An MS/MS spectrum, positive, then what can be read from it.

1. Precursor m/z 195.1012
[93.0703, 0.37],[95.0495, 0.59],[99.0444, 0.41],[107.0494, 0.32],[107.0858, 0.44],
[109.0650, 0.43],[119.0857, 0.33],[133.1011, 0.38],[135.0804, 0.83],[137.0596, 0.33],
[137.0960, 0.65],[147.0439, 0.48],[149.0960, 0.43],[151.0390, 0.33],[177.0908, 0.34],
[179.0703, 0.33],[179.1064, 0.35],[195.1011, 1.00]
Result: The ion is C11H15O3+. RT 2.0 min.
Peak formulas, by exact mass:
  93.0703 C7H9+ (C4H6O3 lost)
  95.0495 C6H7O+ (C5H8O2 lost)
  99.0444 C5H7O2+ (C6H8O lost)
  107.0494 C7H7O+ (C4H8O2 lost)
  107.0858 C8H11+ (C3H4O3 lost)
  109.0650 C7H9O+ (C4H6O2 lost)
  119.0857 C9H11+ (C2H4O3 lost)
  137.0596 C8H9O2+ (C3H6O lost)
  137.0960 C9H13O+ (C2H2O2 lost)
  147.0439 C9H7O2+ (C2H8O lost)
  151.0390 C8H7O3+ (C3H8 lost)
  177.0908 C11H13O2+ (H2O lost)
  179.0703 C10H11O3+ (CH4 lost)
  195.1011 C11H15O3+ (precursor)

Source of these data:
Source given for the study: drinking fountain
MS platform: Q Exactive
Preparation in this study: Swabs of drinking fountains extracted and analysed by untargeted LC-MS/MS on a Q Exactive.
Setting: public drinking fountain
Material: drinking fountain swab
Data set: Wide MS Course Human Habitat Group 5
MassIVE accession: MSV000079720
